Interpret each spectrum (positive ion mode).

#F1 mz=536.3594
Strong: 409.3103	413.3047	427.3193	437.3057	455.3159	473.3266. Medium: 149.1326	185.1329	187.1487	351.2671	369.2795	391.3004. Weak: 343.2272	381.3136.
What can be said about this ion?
C30H50NO7+; most likely C30H46O7 as [M+NH4]+. No structure assigned. Elutes at 7.2 min.
Fragment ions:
  m/z 149.1326 C11H17+
  m/z 185.1329 C14H17+
  m/z 187.1487 C14H19+
  m/z 343.2272 C22H31O3+
  m/z 369.2795 C25H37O2+
  m/z 391.3004 C28H39O+
  m/z 409.3103 C28H41O2+
  m/z 413.3047 C27H41O3+
  m/z 437.3057 C29H41O3+ loss of CH9NO4
  m/z 455.3159 C29H43O4+ loss of CH7NO3
  m/z 473.3266 C29H45O5+ loss of CH5NO2

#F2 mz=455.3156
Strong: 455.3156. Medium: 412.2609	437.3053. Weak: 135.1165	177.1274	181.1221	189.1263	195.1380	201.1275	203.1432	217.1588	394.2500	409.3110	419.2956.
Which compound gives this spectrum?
Composition C29H43O4+; not identified further. Elutes at 7.2 min.
Fragment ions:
  m/z 135.1165 C10H15+
  m/z 177.1274 C12H17O+
  m/z 181.1221 C11H17O2+
  m/z 195.1380 C12H19O2+
  m/z 201.1275 C14H17O+
  m/z 203.1432 C14H19O+
  m/z 217.1588 C15H21O+
  m/z 394.2500 C26H34O3+•
  m/z 409.3110 C28H41O2+ loss of CH2O2
  m/z 412.2609 C26H36O4+•
  m/z 419.2956 C29H39O2+ loss of 2 H2O
  m/z 437.3053 C29H41O3+ loss of H2O
  m/z 455.3156 C29H43O4+ precursor

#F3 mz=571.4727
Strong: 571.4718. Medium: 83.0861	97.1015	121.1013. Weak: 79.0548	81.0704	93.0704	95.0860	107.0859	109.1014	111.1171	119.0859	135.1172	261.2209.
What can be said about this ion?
Composition C37H63O4+; not identified further. Class: Glycerolipids. Elutes at 7.2 min.
Fragment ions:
  m/z 79.0548 C6H7+
  m/z 81.0704 C6H9+
  m/z 83.0861 C6H11+
  m/z 93.0704 C7H9+
  m/z 95.0860 C7H11+
  m/z 97.1015 C7H13+
  m/z 107.0859 C8H11+
  m/z 109.1014 C8H13+
  m/z 111.1171 C8H15+
  m/z 119.0859 C9H11+
  m/z 121.1013 C9H13+
  m/z 135.1172 C10H15+
  m/z 261.2209 C18H29O+
  m/z 571.4718 C37H63O4+ precursor

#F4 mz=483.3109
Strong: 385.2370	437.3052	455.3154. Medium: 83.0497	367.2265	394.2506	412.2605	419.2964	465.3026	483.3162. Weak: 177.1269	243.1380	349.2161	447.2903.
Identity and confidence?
Composition C30H43O5+; not identified further. Elutes at 7.2 min.
Fragment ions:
  m/z 83.0497 C5H7O+
  m/z 177.1269 C12H17O+
  m/z 243.1380 C16H19O2+
  m/z 349.2161 C24H29O2+
  m/z 367.2265 C24H31O3+
  m/z 385.2370 C24H33O4+ loss of C6H10O
  m/z 394.2506 C26H34O3+•
  m/z 412.2605 C26H36O4+•
  m/z 437.3052 C29H41O3+ loss of CH2O2
  m/z 447.2903 C30H39O3+ loss of 2 H2O
  m/z 455.3154 C29H43O4+ loss of CO
  m/z 483.3162 C30H43O5+ precursor

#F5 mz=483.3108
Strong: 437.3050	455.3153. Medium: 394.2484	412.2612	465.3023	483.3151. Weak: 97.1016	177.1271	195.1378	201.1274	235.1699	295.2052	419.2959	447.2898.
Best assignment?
Composition C30H43O5+; not identified further. Elutes at 7.3 min.
Fragment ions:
  m/z 97.1016 C7H13+
  m/z 177.1271 C12H17O+
  m/z 195.1378 C12H19O2+
  m/z 201.1274 C14H17O+
  m/z 412.2612 C26H36O4+•
  m/z 419.2959 C29H39O2+ loss of CH2O2 + H2O
  m/z 437.3050 C29H41O3+ loss of CH2O2
  m/z 447.2898 C30H39O3+ loss of 2 H2O
  m/z 455.3153 C29H43O4+ loss of CO
  m/z 483.3151 C30H43O5+ precursor

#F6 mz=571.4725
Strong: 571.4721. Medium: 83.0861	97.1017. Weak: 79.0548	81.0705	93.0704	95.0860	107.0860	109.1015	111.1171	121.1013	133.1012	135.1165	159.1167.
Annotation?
Composition C37H63O4+; not identified further. Class: Glycerolipids. Elutes at 7.2 min.
Fragment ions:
  m/z 79.0548 C6H7+
  m/z 81.0705 C6H9+
  m/z 83.0861 C6H11+
  m/z 93.0704 C7H9+
  m/z 95.0860 C7H11+
  m/z 97.1017 C7H13+
  m/z 107.0860 C8H11+
  m/z 109.1015 C8H13+
  m/z 111.1171 C8H15+
  m/z 121.1013 C9H13+
  m/z 133.1012 C10H13+
  m/z 135.1165 C10H15+
  m/z 159.1167 C12H15+
  m/z 571.4721 C37H63O4+ precursor

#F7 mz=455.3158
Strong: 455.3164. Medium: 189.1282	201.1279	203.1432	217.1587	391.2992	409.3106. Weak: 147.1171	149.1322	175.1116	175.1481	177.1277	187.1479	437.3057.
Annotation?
Composition C29H43O4+; not identified further. Elutes at 7.2 min.
Fragment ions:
  m/z 147.1171 C11H15+
  m/z 149.1322 C11H17+
  m/z 175.1116 C12H15O+
  m/z 175.1481 C13H19+
  m/z 177.1277 C12H17O+
  m/z 187.1479 C14H19+
  m/z 189.1282 C13H17O+
  m/z 201.1279 C14H17O+
  m/z 203.1432 C14H19O+
  m/z 217.1587 C15H21O+
  m/z 391.2992 C28H39O+ loss of CH2O2 + H2O
  m/z 409.3106 C28H41O2+ loss of CH2O2
  m/z 437.3057 C29H41O3+ loss of H2O
  m/z 455.3164 C29H43O4+ precursor

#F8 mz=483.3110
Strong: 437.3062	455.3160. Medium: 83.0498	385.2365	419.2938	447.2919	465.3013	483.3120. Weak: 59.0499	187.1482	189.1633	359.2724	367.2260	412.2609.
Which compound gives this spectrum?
Composition C30H43O5+; not identified further. Elutes at 7.2 min.
Fragment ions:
  m/z 59.0499 C3H7O+
  m/z 83.0498 C5H7O+
  m/z 187.1482 C14H19+
  m/z 189.1633 C14H21+
  m/z 367.2260 C24H31O3+
  m/z 419.2938 C29H39O2+ loss of CH2O2 + H2O
  m/z 437.3062 C29H41O3+ loss of CH2O2
  m/z 455.3160 C29H43O4+ loss of CO
  m/z 465.3013 C30H41O4+ loss of H2O
  m/z 483.3120 C30H43O5+ precursor

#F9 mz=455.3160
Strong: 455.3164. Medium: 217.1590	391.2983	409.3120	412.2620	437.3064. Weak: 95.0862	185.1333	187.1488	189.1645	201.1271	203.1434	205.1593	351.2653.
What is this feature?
Composition C29H43O4+; not identified further. Elutes at 7.2 min.
Fragment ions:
  m/z 95.0862 C7H11+
  m/z 185.1333 C14H17+
  m/z 187.1488 C14H19+
  m/z 189.1645 C14H21+
  m/z 201.1271 C14H17O+
  m/z 203.1434 C14H19O+
  m/z 205.1593 C14H21O+
  m/z 217.1590 C15H21O+
  m/z 409.3120 C28H41O2+ loss of CH2O2
  m/z 412.2620 C26H36O4+•
  m/z 437.3064 C29H41O3+ loss of H2O
  m/z 455.3164 C29H43O4+ precursor

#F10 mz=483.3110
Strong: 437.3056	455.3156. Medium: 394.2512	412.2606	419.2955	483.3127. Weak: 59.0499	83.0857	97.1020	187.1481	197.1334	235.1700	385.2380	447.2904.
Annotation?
Composition C30H43O5+; not identified further. Elutes at 7.1 min.
Fragment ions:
  m/z 59.0499 C3H7O+
  m/z 83.0857 C6H11+
  m/z 97.1020 C7H13+
  m/z 187.1481 C14H19+
  m/z 197.1334 C15H17+
  m/z 235.1700 C15H23O2+
  m/z 385.2380 C24H33O4+ loss of C6H10O
  m/z 394.2512 C26H34O3+•
  m/z 412.2606 C26H36O4+•
  m/z 419.2955 C29H39O2+ loss of CH2O2 + H2O
  m/z 437.3056 C29H41O3+ loss of CH2O2
  m/z 447.2904 C30H39O3+ loss of 2 H2O
  m/z 455.3156 C29H43O4+ loss of CO
  m/z 483.3127 C30H43O5+ precursor

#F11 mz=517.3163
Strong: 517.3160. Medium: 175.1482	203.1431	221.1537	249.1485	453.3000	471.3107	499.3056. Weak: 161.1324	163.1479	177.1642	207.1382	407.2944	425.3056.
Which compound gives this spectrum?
Composition C30H45O7+; not identified further. Elutes at 7.3 min.
Fragment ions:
  m/z 161.1324 C12H17+
  m/z 163.1479 C12H19+
  m/z 175.1482 C13H19+
  m/z 177.1642 C13H21+
  m/z 203.1431 C14H19O+
  m/z 207.1382 C13H19O2+
  m/z 221.1537 C14H21O2+
  m/z 249.1485 C15H21O3+
  m/z 407.2944 C28H39O2+
  m/z 425.3056 C28H41O3+ loss of C2H4O4
  m/z 453.3000 C29H41O4+ loss of CH2O2 + H2O
  m/z 471.3107 C29H43O5+ loss of CH2O2
  m/z 499.3056 C30H43O6+ loss of H2O
  m/z 517.3160 C30H45O7+ precursor

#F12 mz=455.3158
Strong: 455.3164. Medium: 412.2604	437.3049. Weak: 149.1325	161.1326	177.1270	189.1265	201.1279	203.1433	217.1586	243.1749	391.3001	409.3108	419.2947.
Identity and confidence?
Composition C29H43O4+; not identified further. Elutes at 7.3 min.
Fragment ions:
  m/z 149.1325 C11H17+
  m/z 161.1326 C12H17+
  m/z 177.1270 C12H17O+
  m/z 201.1279 C14H17O+
  m/z 203.1433 C14H19O+
  m/z 217.1586 C15H21O+
  m/z 243.1749 C17H23O+
  m/z 391.3001 C28H39O+ loss of CH2O2 + H2O
  m/z 409.3108 C28H41O2+ loss of CH2O2
  m/z 412.2604 C26H36O4+•
  m/z 419.2947 C29H39O2+ loss of 2 H2O
  m/z 437.3049 C29H41O3+ loss of H2O
  m/z 455.3164 C29H43O4+ precursor

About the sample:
Organism or sample type: Theobroma cacao
Acquired on: Orbitrap Fusion
This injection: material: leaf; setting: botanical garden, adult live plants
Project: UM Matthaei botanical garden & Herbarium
